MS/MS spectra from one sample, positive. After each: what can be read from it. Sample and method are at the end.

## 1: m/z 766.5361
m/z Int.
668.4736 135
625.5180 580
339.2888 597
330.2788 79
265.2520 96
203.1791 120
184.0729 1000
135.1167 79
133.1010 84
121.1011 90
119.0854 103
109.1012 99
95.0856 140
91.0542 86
The ion is C43H77NO8P+. Likely class: Glycerophospholipids. Estimated probability 1.00. Elutes at 3121 s.
Assigned peaks: m/z 91.0542 C7H7+; m/z 95.0856 C7H11+; m/z 109.1012 C8H13+; m/z 119.0854 C9H11+; m/z 121.1011 C9H13+; m/z 133.1010 C10H13+; m/z 135.1167 C10H15+; m/z 184.0729 C5H15NO4P+; m/z 203.1791 C15H23+; m/z 265.2520 C18H33O+; m/z 330.2788 C22H36NO+; m/z 339.2888 C21H39O3+; m/z 625.5180 C41H69O4+; m/z 668.4736 C38H69O7P+•

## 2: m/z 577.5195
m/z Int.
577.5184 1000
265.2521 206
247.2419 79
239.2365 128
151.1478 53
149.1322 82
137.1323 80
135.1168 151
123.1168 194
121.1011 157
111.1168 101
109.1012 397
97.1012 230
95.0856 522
The ion is C37H69O4+. Likely class: Glycerolipids. Estimated probability 1.00. Elutes at 2667 s.
Assigned peaks: m/z 95.0856 C7H11+; m/z 97.1012 C7H13+; m/z 109.1012 C8H13+; m/z 111.1168 C8H15+; m/z 121.1011 C9H13+; m/z 123.1168 C9H15+; m/z 135.1168 C10H15+; m/z 137.1323 C10H17+; m/z 149.1322 C11H17+; m/z 151.1478 C11H19+; m/z 239.2365 C16H31O+; m/z 247.2419 C18H31+; m/z 265.2521 C18H33O+; m/z 577.5184 precursor

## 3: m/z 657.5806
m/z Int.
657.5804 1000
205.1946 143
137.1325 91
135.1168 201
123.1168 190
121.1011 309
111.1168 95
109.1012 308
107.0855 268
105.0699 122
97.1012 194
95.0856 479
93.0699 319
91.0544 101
Likely formula C43H78O5 ([M+H-H2O]+, ion C43H77O4+). Likely class: Glycerolipids. Estimated probability 0.93. Elutes at 3155 s.
Assigned peaks: m/z 91.0544 C7H7+; m/z 93.0699 C7H9+; m/z 95.0856 C7H11+; m/z 97.1012 C7H13+; m/z 105.0699 C8H9+; m/z 107.0855 C8H11+; m/z 109.1012 C8H13+; m/z 111.1168 C8H15+; m/z 121.1011 C9H13+; m/z 123.1168 C9H15+; m/z 135.1168 C10H15+; m/z 137.1325 C10H17+; m/z 205.1946 C15H25+; m/z 657.5804 precursor

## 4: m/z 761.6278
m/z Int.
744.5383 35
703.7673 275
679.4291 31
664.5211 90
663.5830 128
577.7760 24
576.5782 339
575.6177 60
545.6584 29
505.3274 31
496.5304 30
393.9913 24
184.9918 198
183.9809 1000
No annotation. Elutes at 2923 s.

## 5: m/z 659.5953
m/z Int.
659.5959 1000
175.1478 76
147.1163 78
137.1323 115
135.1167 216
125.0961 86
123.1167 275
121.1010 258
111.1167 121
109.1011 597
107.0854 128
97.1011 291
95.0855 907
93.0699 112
Likely formula C43H80O5 ([M+H-H2O]+, ion C43H79O4+). Likely class: Glycerolipids. Estimated probability 0.93. Elutes at 3254 s.
Assigned peaks: m/z 93.0699 C7H9+; m/z 95.0855 C7H11+; m/z 97.1011 C7H13+; m/z 107.0854 C8H11+; m/z 109.1011 C8H13+; m/z 111.1167 C8H15+; m/z 121.1010 C9H13+; m/z 123.1167 C9H15+; m/z 125.0961 C8H13O+; m/z 135.1167 C10H15+; m/z 137.1323 C10H17+; m/z 147.1163 C11H15+; m/z 175.1478 C13H19+; m/z 659.5959 precursor

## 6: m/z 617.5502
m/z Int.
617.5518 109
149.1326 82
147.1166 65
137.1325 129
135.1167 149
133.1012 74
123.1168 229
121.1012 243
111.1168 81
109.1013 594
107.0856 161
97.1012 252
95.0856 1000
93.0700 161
The ion is C40H73O4+. Likely class: Glycerolipids. Estimated probability 0.94. Elutes at 2951 s.
Assigned peaks: m/z 93.0700 C7H9+; m/z 95.0856 C7H11+; m/z 97.1012 C7H13+; m/z 107.0856 C8H11+; m/z 109.1013 C8H13+; m/z 111.1168 C8H15+; m/z 121.1012 C9H13+; m/z 123.1168 C9H15+; m/z 133.1012 C10H13+; m/z 135.1167 C10H15+; m/z 137.1325 C10H17+; m/z 147.1166 C11H15+; m/z 149.1326 C11H17+; m/z 617.5518 precursor

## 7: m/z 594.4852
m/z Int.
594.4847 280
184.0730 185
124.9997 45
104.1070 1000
The ion is C32H69NO6P+. Likely class: Glycerophospholipids. Estimated probability 1.00. Elutes at 2916 s.
Assigned peaks: m/z 104.1070 C5H14NO+; m/z 124.9997 C2H6O4P+; m/z 184.0730 C5H15NO4P+; m/z 594.4847 precursor

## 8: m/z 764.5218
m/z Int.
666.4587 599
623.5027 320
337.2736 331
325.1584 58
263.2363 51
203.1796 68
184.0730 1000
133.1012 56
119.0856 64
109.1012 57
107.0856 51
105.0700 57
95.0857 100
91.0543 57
The ion is C43H75NO8P+. Likely class: Glycerophospholipids. Estimated probability 0.99. Elutes at 2934 s.
Assigned peaks: m/z 91.0543 C7H7+; m/z 95.0857 C7H11+; m/z 105.0700 C8H9+; m/z 107.0856 C8H11+; m/z 109.1012 C8H13+; m/z 119.0856 C9H11+; m/z 133.1012 C10H13+; m/z 184.0730 C5H15NO4P+; m/z 203.1796 C15H23+; m/z 263.2363 C18H31O+; m/z 325.1584 C24H21O+; m/z 337.2736 C21H37O3+; m/z 623.5027 C41H67O4+; m/z 666.4587 C38H67O7P+•

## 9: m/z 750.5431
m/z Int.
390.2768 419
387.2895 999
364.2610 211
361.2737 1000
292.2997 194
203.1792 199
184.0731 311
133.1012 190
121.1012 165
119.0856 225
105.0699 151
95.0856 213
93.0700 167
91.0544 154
The ion is C43H77NO7P+. Likely class: Glycerophospholipids. Estimated probability 1.00. Elutes at 3267 s.
Assigned peaks: m/z 91.0544 C7H7+; m/z 93.0700 C7H9+; m/z 95.0856 C7H11+; m/z 105.0699 C8H9+; m/z 119.0856 C9H11+; m/z 121.1012 C9H13+; m/z 133.1012 C10H13+; m/z 184.0731 C5H15NO4P+; m/z 203.1792 C15H23+; m/z 292.2997 C20H38N+; m/z 361.2737 C23H37O3+; m/z 364.2610 C18H39NO4P+; m/z 387.2895 C25H39O3+; m/z 390.2768 C20H41NO4P+

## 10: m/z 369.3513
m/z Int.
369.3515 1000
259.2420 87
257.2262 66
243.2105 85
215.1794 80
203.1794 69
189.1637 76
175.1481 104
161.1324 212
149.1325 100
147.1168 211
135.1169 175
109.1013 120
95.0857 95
The ion is C27H45+. Likely class: Steroids and steroid derivatives. Estimated probability 1.00. Elutes at 2941 s.
Assigned peaks: m/z 95.0857 C7H11+; m/z 109.1013 C8H13+; m/z 135.1169 C10H15+; m/z 147.1168 C11H15+; m/z 149.1325 C11H17+; m/z 161.1324 C12H17+; m/z 175.1481 C13H19+; m/z 189.1637 C14H21+; m/z 203.1794 C15H23+; m/z 215.1794 C16H23+; m/z 243.2105 C18H27+; m/z 257.2262 C19H29+; m/z 259.2420 C19H31+; m/z 369.3515 precursor

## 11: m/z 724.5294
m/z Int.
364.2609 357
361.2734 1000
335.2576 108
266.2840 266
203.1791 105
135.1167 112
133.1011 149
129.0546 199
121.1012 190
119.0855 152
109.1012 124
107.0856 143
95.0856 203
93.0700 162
The ion is C41H75NO7P+. Likely class: Glycerophospholipids. Estimated probability 1.00. Elutes at 3190 s.
Assigned peaks: m/z 93.0700 C7H9+; m/z 95.0856 C7H11+; m/z 107.0856 C8H11+; m/z 109.1012 C8H13+; m/z 119.0855 C9H11+; m/z 121.1012 C9H13+; m/z 129.0546 C6H9O3+; m/z 133.1011 C10H13+; m/z 135.1167 C10H15+; m/z 203.1791 C15H23+; m/z 266.2840 C18H36N+; m/z 335.2576 C21H35O3+; m/z 361.2734 C23H37O3+; m/z 364.2609 C18H39NO4P+

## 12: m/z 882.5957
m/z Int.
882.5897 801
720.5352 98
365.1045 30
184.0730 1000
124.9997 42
Lipid: PC 44:10 (C52H84NO8P, [M+H]+). Elutes at 2630 s.
Assigned peaks: m/z 124.9997 C2H6O4P+; m/z 184.0730 C5H15NO4P+

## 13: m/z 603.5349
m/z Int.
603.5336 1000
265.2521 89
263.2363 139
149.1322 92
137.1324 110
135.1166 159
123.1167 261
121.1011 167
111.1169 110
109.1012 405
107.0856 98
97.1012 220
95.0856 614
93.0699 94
Likely formula C39H72O5 ([M+H-H2O]+, ion C39H71O4+). Likely class: Glycerolipids. Estimated probability 0.92. Elutes at 2832 s.
Assigned peaks: m/z 93.0699 C7H9+; m/z 95.0856 C7H11+; m/z 97.1012 C7H13+; m/z 107.0856 C8H11+; m/z 109.1012 C8H13+; m/z 111.1169 C8H15+; m/z 121.1011 C9H13+; m/z 123.1167 C9H15+; m/z 135.1166 C10H15+; m/z 137.1324 C10H17+; m/z 149.1322 C11H17+; m/z 263.2363 C18H31O+; m/z 265.2521 C18H33O+; m/z 603.5336 precursor

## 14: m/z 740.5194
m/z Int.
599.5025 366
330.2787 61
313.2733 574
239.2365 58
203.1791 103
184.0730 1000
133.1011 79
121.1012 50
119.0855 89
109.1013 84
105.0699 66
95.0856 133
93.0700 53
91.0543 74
The ion is C41H75NO8P+. Likely class: Glycerophospholipids. Estimated probability 1.00. Elutes at 3092 s.
Assigned peaks: m/z 91.0543 C7H7+; m/z 93.0700 C7H9+; m/z 95.0856 C7H11+; m/z 105.0699 C8H9+; m/z 109.1013 C8H13+; m/z 119.0855 C9H11+; m/z 121.1012 C9H13+; m/z 133.1011 C10H13+; m/z 184.0730 C5H15NO4P+; m/z 203.1791 C15H23+; m/z 239.2365 C16H31O+; m/z 313.2733 C19H37O3+; m/z 330.2787 C22H36NO+; m/z 599.5025 C39H67O4+

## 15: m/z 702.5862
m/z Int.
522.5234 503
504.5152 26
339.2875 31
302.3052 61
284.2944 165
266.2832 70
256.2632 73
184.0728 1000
Lipid HexCer 34:0;O2 (C40H79NO8, [M+H]+), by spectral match. Compound class: hexosylceramide. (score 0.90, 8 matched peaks). Elutes at 3108 s.
Assigned peaks: m/z 184.0728 C9H12O4+•; m/z 256.2632 C16H34NO+; m/z 266.2832 C18H36N+; m/z 284.2944 C18H38NO+; m/z 302.3052 C18H40NO2+; m/z 504.5152 C34H66NO+; m/z 522.5234 C34H68NO2+

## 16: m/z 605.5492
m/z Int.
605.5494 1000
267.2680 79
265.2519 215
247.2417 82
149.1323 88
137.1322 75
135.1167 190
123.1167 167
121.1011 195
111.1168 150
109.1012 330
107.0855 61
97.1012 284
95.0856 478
Likely formula C39H74O5 ([M+H-H2O]+, ion C39H73O4+). Likely class: Glycerolipids. Estimated probability 0.95. Elutes at 3111 s.
Assigned peaks: m/z 95.0856 C7H11+; m/z 97.1012 C7H13+; m/z 107.0855 C8H11+; m/z 109.1012 C8H13+; m/z 111.1168 C8H15+; m/z 121.1011 C9H13+; m/z 123.1167 C9H15+; m/z 135.1167 C10H15+; m/z 137.1322 C10H17+; m/z 149.1323 C11H17+; m/z 247.2417 C18H31+; m/z 265.2519 C18H33O+; m/z 267.2680 C18H35O+; m/z 605.5494 precursor

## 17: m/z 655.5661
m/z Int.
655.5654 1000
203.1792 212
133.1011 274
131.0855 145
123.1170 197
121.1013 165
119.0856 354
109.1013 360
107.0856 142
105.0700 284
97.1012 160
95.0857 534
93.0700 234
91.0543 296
Likely formula C43H76O5 ([M+H-H2O]+, ion C43H75O4+). Likely class: Glycerolipids. Estimated probability 0.97. Elutes at 2989 s.
Assigned peaks: m/z 91.0543 C7H7+; m/z 93.0700 C7H9+; m/z 95.0857 C7H11+; m/z 97.1012 C7H13+; m/z 105.0700 C8H9+; m/z 107.0856 C8H11+; m/z 109.1013 C8H13+; m/z 119.0856 C9H11+; m/z 121.1013 C9H13+; m/z 123.1170 C9H15+; m/z 131.0855 C10H11+; m/z 133.1011 C10H13+; m/z 203.1792 C15H23+; m/z 655.5654 precursor

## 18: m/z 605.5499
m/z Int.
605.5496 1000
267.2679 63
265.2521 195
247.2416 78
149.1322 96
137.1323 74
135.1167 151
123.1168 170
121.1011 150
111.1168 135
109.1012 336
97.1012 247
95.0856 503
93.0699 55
The ion is C39H73O4+. Likely class: Glycerolipids. Estimated probability 1.00. Elutes at 3050 s.
Assigned peaks: m/z 93.0699 C7H9+; m/z 95.0856 C7H11+; m/z 97.1012 C7H13+; m/z 109.1012 C8H13+; m/z 111.1168 C8H15+; m/z 121.1011 C9H13+; m/z 123.1168 C9H15+; m/z 135.1167 C10H15+; m/z 137.1323 C10H17+; m/z 149.1322 C11H17+; m/z 247.2416 C18H31+; m/z 265.2521 C18H33O+; m/z 267.2679 C18H35O+; m/z 605.5496 precursor

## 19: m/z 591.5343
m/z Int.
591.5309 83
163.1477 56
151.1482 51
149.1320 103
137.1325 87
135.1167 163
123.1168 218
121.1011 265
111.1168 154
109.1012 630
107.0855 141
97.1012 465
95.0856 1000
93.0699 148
Likely formula C38H72O5 ([M+H-H2O]+, ion C38H71O4+). Likely class: Glycerolipids. Estimated probability 0.93. Elutes at 2945 s.
Assigned peaks: m/z 93.0699 C7H9+; m/z 95.0856 C7H11+; m/z 97.1012 C7H13+; m/z 107.0855 C8H11+; m/z 109.1012 C8H13+; m/z 111.1168 C8H15+; m/z 121.1011 C9H13+; m/z 123.1168 C9H15+; m/z 135.1167 C10H15+; m/z 137.1325 C10H17+; m/z 149.1320 C11H17+; m/z 151.1482 C11H19+; m/z 163.1477 C12H19+; m/z 591.5309 precursor

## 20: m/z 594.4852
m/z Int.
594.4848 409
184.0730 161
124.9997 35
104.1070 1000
The ion is C32H69NO6P+. Likely class: Glycerophospholipids. Estimated probability 1.00. Elutes at 2978 s.
Assigned peaks: m/z 104.1070 C5H14NO+; m/z 184.0730 C5H15NO4P+; m/z 594.4848 precursor

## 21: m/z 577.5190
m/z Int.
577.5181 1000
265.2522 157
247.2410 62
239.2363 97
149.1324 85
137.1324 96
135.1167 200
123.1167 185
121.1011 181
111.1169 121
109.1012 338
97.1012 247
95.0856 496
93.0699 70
The ion is C37H69O4+. Likely class: Glycerolipids. Estimated probability 1.00. Elutes at 2855 s.
Assigned peaks: m/z 93.0699 C7H9+; m/z 95.0856 C7H11+; m/z 97.1012 C7H13+; m/z 109.1012 C8H13+; m/z 111.1169 C8H15+; m/z 121.1011 C9H13+; m/z 123.1167 C9H15+; m/z 135.1167 C10H15+; m/z 137.1324 C10H17+; m/z 149.1324 C11H17+; m/z 239.2363 C16H31O+; m/z 247.2410 C18H31+; m/z 265.2522 C18H33O+; m/z 577.5181 precursor

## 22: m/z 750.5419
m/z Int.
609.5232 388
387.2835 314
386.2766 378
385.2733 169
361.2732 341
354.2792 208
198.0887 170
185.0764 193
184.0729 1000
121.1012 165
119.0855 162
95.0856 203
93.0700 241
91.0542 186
The ion is C43H77NO7P+. Likely class: Glycerophospholipids. Estimated probability 0.99. Elutes at 3209 s.
Assigned peaks: m/z 91.0542 C7H7+; m/z 93.0700 C7H9+; m/z 95.0856 C7H11+; m/z 119.0855 C9H11+; m/z 121.1012 C9H13+; m/z 184.0729 C5H15NO4P+; m/z 198.0887 C6H17NO4P+; m/z 354.2792 C24H36NO+; m/z 361.2732 C23H37O3+; m/z 609.5232 C41H69O3+

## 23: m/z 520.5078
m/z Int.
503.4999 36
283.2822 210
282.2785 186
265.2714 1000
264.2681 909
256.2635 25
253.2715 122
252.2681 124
ceramide; Cer 18:1;O2/16:0; C34H67NO3; [M+H-H2O]+. Elutes at 3251 s.
Assigned peaks: m/z 252.2681 C17H34N+; m/z 264.2681 C18H34N+; m/z 282.2785 C18H36NO+

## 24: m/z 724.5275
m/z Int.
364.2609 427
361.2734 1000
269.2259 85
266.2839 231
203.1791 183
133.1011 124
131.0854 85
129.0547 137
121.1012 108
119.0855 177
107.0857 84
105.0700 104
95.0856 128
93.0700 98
The ion is C41H75NO7P+. Likely class: Glycerophospholipids. Estimated probability 1.00. Elutes at 3250 s.
Assigned peaks: m/z 93.0700 C7H9+; m/z 95.0856 C7H11+; m/z 105.0700 C8H9+; m/z 107.0857 C8H11+; m/z 119.0855 C9H11+; m/z 121.1012 C9H13+; m/z 129.0547 C6H9O3+; m/z 131.0854 C10H11+; m/z 133.1011 C10H13+; m/z 203.1791 C15H23+; m/z 266.2839 C18H36N+; m/z 269.2259 C20H29+; m/z 361.2734 C23H37O3+; m/z 364.2609 C18H39NO4P+

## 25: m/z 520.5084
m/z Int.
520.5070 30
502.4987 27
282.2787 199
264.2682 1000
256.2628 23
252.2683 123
Head-group and chain ions give ceramide: Cer 18:1;O2/16:0, C34H67NO3, [M+H-H2O]+. Elutes at 3018 s.
Assigned peaks: m/z 252.2683 C17H34N+; m/z 264.2682 C18H34N+; m/z 282.2787 C18H36NO+; m/z 520.5070 precursor

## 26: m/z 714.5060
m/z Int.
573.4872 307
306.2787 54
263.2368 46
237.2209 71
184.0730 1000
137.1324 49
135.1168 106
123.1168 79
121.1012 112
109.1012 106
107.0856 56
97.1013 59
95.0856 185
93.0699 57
The ion is C39H73NO8P+. Likely class: Glycerophospholipids. Estimated probability 0.98. Elutes at 2879 s.
Assigned peaks: m/z 93.0699 C7H9+; m/z 95.0856 C7H11+; m/z 97.1013 C7H13+; m/z 107.0856 C8H11+; m/z 109.1012 C8H13+; m/z 121.1012 C9H13+; m/z 123.1168 C9H15+; m/z 135.1168 C10H15+; m/z 137.1324 C10H17+; m/z 184.0730 C5H15NO4P+; m/z 237.2209 C16H29O+; m/z 263.2368 C18H31O+; m/z 306.2787 C20H36NO+; m/z 573.4872 C37H65O4+

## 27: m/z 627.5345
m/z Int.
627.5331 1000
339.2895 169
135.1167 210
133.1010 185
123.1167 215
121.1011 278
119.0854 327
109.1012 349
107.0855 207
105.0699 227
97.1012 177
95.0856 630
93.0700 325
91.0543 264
Likely formula C41H72O5 ([M+H-H2O]+, ion C41H71O4+). Likely class: Glycerolipids. Estimated probability 0.94. Elutes at 2707 s.
Assigned peaks: m/z 91.0543 C7H7+; m/z 93.0700 C7H9+; m/z 95.0856 C7H11+; m/z 97.1012 C7H13+; m/z 105.0699 C8H9+; m/z 107.0855 C8H11+; m/z 109.1012 C8H13+; m/z 119.0854 C9H11+; m/z 121.1011 C9H13+; m/z 123.1167 C9H15+; m/z 133.1010 C10H13+; m/z 135.1167 C10H15+; m/z 339.2895 C21H39O3+; m/z 627.5331 precursor

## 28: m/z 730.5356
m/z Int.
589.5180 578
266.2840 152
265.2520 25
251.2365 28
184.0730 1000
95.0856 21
The ion is C40H77NO8P+. Likely class: Glycerophospholipids. Estimated probability 0.99. Elutes at 3198 s.
Assigned peaks: m/z 184.0730 C5H15NO4P+; m/z 266.2840 C18H36N+; m/z 589.5180 C38H69O4+

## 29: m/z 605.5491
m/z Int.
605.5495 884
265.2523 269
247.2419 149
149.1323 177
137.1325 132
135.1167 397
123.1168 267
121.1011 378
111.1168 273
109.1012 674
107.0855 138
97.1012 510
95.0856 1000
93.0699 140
Likely formula C39H74O5 ([M+H-H2O]+, ion C39H73O4+). Likely class: Glycerolipids. Estimated probability 0.95. Elutes at 3174 s.
Assigned peaks: m/z 93.0699 C7H9+; m/z 95.0856 C7H11+; m/z 97.1012 C7H13+; m/z 107.0855 C8H11+; m/z 109.1012 C8H13+; m/z 111.1168 C8H15+; m/z 121.1011 C9H13+; m/z 123.1168 C9H15+; m/z 135.1167 C10H15+; m/z 137.1325 C10H17+; m/z 149.1323 C11H17+; m/z 247.2419 C18H31+; m/z 265.2523 C18H33O+; m/z 605.5495 precursor

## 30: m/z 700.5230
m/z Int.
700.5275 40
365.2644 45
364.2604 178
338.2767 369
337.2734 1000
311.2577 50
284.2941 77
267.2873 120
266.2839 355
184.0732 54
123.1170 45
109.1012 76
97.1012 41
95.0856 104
PE O-34:3, C39H74NO7P, [M+H]+ (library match). Compound class: ether phosphatidylethanolamine. Elutes at 3283 s.
Assigned peaks: m/z 95.0856 C7H11+; m/z 97.1012 C7H13+; m/z 109.1012 C8H13+; m/z 123.1170 C9H15+; m/z 266.2839 C18H36N+; m/z 284.2941 C18H38NO+; m/z 337.2734 C21H37O3+; m/z 364.2604 C18H39NO4P+; m/z 700.5275 precursor

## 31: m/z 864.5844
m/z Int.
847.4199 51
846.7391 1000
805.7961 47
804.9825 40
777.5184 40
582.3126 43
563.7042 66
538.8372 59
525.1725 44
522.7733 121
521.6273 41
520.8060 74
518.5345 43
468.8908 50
No confident match or formula. Elutes at 2685 s.

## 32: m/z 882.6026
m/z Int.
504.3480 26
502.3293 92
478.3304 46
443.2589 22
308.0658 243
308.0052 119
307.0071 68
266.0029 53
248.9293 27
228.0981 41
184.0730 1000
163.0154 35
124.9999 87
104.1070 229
[M+H]+ of PC 44:10, C52H84NO8P (rule-based lipid annotation). Elutes at 3084 s.
Assigned peaks: m/z 104.1070 C5H14NO+; m/z 124.9999 C2H6O4P+; m/z 184.0730 C5H15NO4P+; m/z 308.0658 C11H17O8P+•

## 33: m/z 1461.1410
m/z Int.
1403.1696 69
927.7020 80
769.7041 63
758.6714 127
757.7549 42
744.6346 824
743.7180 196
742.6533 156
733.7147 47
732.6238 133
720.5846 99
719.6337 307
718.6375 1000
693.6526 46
No confident match or formula. Elutes at 3211 s.

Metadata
Organism or sample type: Homo sapiens
Mass spectrometer: LTQ Orbitrap Velos
Study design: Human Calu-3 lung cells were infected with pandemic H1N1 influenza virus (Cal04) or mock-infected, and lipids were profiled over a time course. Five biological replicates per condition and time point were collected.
Sample metadata: extract: MPLEx chloroform/methanol, organic phase (lipids); method: lipidomics LC-MS/MS, positive mode, C18 column, LTQ Orbitrap Velos; treatment: pandemic H1N1 influenza virus (Cal04); time: 12 h; strain: Calu-3; material: cultured lung cells, lipid extract
Data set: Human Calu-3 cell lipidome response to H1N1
Tags: omics, lipidomics, H7N9
MassIVE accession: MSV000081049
